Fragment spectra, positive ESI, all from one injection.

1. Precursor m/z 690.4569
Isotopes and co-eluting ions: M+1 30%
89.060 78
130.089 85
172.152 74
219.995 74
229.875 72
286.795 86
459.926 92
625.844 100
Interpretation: No confident match or formula. Retention time: 270 s. Energy setting: 23.

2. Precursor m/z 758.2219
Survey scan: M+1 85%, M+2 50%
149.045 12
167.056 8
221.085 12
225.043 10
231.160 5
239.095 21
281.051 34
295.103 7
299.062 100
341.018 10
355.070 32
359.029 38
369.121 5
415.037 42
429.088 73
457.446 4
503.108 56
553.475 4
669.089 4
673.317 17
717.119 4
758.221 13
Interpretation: Unassigned. Retention time: 271 s. Energy setting: 23.

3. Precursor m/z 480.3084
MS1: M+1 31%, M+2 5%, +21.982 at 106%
223.024 5
249.004 4
295.009 8
339.289 100 C21H39O3+
Interpretation: LPE 18:1, C23H46NO7P, [M+H]+; lysophosphatidylethanolamine by its class-specific fragments. Retention time: 271 s. Energy setting: 23.

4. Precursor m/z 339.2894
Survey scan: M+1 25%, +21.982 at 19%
57.070 1 C4H9+
69.070 2 C5H9+
81.070 2 C6H9+
83.086 2 C6H11+
95.086 2 C7H11+
97.101 3 C7H13+
109.101 2 C8H13+
111.117 1 C8H15+
121.101 2 C9H13+
135.117 2 C10H15+
139.112 1 C9H15O+
149.132 1 C11H17+
154.013 1
247.241 2 C18H31+
265.253 2 C18H33O+
339.289 100 C21H39O3+ precursor
Interpretation: The ion is C21H39O3+. Class: Glycerolipids. May be an in-source fragment. Retention time: 272 s. Energy setting: 23.

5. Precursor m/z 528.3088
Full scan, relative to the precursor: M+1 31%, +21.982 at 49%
89.060 5
112.896 4
132.135 5
145.998 5
177.112 4
387.289 100 C25H39O3+
388.847 4
400.190 4
485.254 16 C24H40NO7P+•
Interpretation: Level 3: LPE 22:5 | C27H46NO7P | [M+H]+. Retention time: 278 s. Energy setting: 23.

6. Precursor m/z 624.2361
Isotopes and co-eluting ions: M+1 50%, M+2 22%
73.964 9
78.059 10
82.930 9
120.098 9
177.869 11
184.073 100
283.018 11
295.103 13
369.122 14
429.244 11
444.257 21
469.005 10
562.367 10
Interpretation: Unknown. Retention time: 282 s. Energy setting: 23.

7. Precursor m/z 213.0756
57.070 18 C4H9+
139.003 100
140.118 12
157.013 55 C6H5O5+
201.025 13
213.076 14 C10H13O5+ precursor
Interpretation: C10H13O5+; most likely C10H12O5 as [M+H]+. No structure assigned. Class: Furans. Retention time: 284 s. Energy setting: 23.
Candidates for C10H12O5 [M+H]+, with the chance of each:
9% 2-butoxycarbonylfuran-3-carboxylic acid, CCCCOC(=O)c1occc1C(=O)O
3% 3-butoxycarbonylfuran-2-carboxylic acid, CCCCOC(=O)c1ccoc1C(=O)O
88% not listed

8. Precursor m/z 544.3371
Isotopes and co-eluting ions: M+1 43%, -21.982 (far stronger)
86.097 8 C5H12N+
104.107 53 C5H14NO+
146.982 7 C2H5NaO4P+
184.073 9
248.942 4
281.177 4
483.159 4
485.263 95 C23H43NaO7P+
514.285 4
544.337 100 C26H52NNaO7P+ precursor
Interpretation: C26H52NNaO7P+; most likely C26H52NO7P as [M+Na]+. No structure assigned. Class: Glycerophospholipids. Retention time: 287 s. Energy setting: 23.

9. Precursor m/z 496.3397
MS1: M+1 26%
104.107 45 C5H14NO+
184.073 52 C5H15NO4P+
478.330 12 C24H49NO6P+
496.339 100 C24H51NO7P+ precursor
Interpretation: [M+H]+ of LPC 16:0, C24H50NO7P (rule-based lipid annotation). Retention time: 289 s. Energy setting: 23.

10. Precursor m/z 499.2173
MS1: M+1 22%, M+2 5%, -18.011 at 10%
267.013 9 C11H7O8+
285.024 18 C11H9O9+
295.008 10
313.019 100 C12H9O10+
323.076 4 C15H15O8+
369.081 8 C16H17O10+
Interpretation: Formula only (level 4): ion C24H35O11+; adduct uncertain. Retention time: 293 s. Energy setting: 23.

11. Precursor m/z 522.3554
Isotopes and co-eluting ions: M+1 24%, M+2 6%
104.107 40 C5H14NO+
184.073 81 C5H15NO4P+
504.345 15 C26H51NO6P+
522.355 100 C26H53NO7P+ precursor
Interpretation: Fragments are those of a lysophosphatidylcholine. Mass fits LPC 18:1, C26H52NO7P, as [M+H]+. Retention time: 294 s. Energy setting: 23.

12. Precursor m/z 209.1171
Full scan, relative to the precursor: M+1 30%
135.080 90 C9H11O+
209.117 100 C12H17O3+ precursor
Interpretation: The ion is C12H17O3+. Retention time: 296 s. Energy setting: 23.

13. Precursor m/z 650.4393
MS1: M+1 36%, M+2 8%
184.073 100 C5H15NO4P+
185.077 22
186.078 13
467.372 5 C28H51O5+
Interpretation: Lipid PC 25:1;O (C33H64NO9P, [M+H]+); chains and positions are not fixed. Retention time: 296 s. Energy setting: 23.

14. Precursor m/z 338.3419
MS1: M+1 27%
97.101 5 C7H13+
107.132 3
182.156 3
256.153 3
306.260 3
321.315 9 C22H41O+
338.342 100 C22H44NO+ precursor
Interpretation: The ion is C22H44NO+. Retention time: 298 s. Energy setting: 23.

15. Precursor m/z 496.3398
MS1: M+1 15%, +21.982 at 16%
89.060 5
104.107 40 C5H14NO+
129.921 4
133.086 6
144.044 5 C9H6NO+
184.073 53 C5H15NO4P+
193.791 4
197.767 3
199.217 3
200.154 4
223.031 4
274.337 4
283.174 18
285.172 3
370.771 4
373.412 3
386.936 4
478.327 18
496.339 100 C24H51NO7P+ precursor
Interpretation: [M+H]+ of LPC 16:0, C24H50NO7P (rule-based lipid annotation). Retention time: 300 s. Energy setting: 23.

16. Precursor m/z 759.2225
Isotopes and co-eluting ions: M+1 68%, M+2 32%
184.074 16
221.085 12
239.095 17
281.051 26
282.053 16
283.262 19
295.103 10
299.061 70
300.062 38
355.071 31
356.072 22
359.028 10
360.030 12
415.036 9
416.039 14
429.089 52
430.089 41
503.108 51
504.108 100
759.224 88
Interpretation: Unassigned. Retention time: 303 s. Energy setting: 23.

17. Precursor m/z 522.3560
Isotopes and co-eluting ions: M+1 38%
70.011 4
71.059 4
76.105 5
94.082 5
104.107 29 C5H14NO+
184.073 100 C5H15NO4P+
194.906 5
288.027 5
343.981 5
369.100 4
450.348 5
504.343 10 C26H51NO6P+
522.354 92 C26H53NO7P+ precursor
Interpretation: Lipid: LPC 18:1 (C26H52NO7P, [M+H]+). Retention time: 304 s. Energy setting: 23.

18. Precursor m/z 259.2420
56.042 1
65.080 1
95.086 1 C7H11+
108.102 1
109.101 3 C8H13+
121.101 1 C9H13+
135.117 8 C10H15+
147.023 1
149.132 5 C11H17+
161.133 2 C12H17+
175.148 3 C13H19+
177.164 5 C13H21+
183.029 1
189.163 2 C14H21+
203.082 6
203.179 8 C15H23+
259.242 100 C19H31+ precursor
Interpretation: The ion is C19H31+. Retention time: 306 s. Energy setting: 23.

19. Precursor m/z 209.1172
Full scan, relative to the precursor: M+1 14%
135.080 85 C9H11O+
209.117 100 C12H17O3+ precursor
Interpretation: The ion is C12H17O3+. Retention time: 318 s. Energy setting: 23.

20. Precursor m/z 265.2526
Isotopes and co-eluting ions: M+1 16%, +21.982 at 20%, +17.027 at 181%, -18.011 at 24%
57.070 2 C4H9+
62.969 1
70.974 1
71.049 1 C4H7O+
71.894 1
81.070 3 C6H9+
83.085 2 C6H11+
95.086 5 C7H11+
97.101 3 C7H13+
100.856 1
109.101 5 C8H13+
111.117 2 C8H15+
121.101 2 C9H13+
123.117 2 C9H15+
135.117 3 C10H15+
137.132 2 C10H17+
149.132 3 C11H17+
163.148 2 C12H19+
165.164 1 C12H21+
177.164 2 C13H21+
191.179 2 C14H23+
205.195 1 C15H25+
207.008 1
230.977 1
233.190 3
247.242 19 C18H31+
265.252 100 C18H33O+ precursor
Interpretation: The ion is C18H33O+. Class: Fatty Acyls. Retention time: 323 s. Energy setting: 23.

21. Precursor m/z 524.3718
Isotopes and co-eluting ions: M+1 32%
58.900 3
68.907 3
80.038 3
87.090 3
104.107 25 C5H14NO+
147.024 3
184.073 27 C5H15NO4P+
210.844 3
267.264 3
320.239 3
403.018 3
409.851 3
504.987 3
506.362 9 C26H53NO6P+
524.369 100 C26H55NO7P+ precursor
Interpretation: LPC 18:0, C26H54NO7P, [M+H]+; lysophosphatidylcholine by its class-specific fragments. Retention time: 327 s. Energy setting: 23.

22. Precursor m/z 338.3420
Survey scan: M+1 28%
142.122 2 C8H16NO+
235.013 2
247.964 2
303.304 7 C22H39+
315.077 2
321.316 14 C22H41O+
338.342 100 C22H44NO+ precursor
Interpretation: The ion is C22H44NO+. Retention time: 328 s. Energy setting: 23.

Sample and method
Organism or sample type: Homo sapiens
Acquired on: Thermo Orbitrap Exploris 240
Material: cultured fibroblast cells
Treatment: HCMV infection (TB40/E-GFP)
Strain: HFF-hTERT fibroblasts
Time: 72 hours post infection
Sample: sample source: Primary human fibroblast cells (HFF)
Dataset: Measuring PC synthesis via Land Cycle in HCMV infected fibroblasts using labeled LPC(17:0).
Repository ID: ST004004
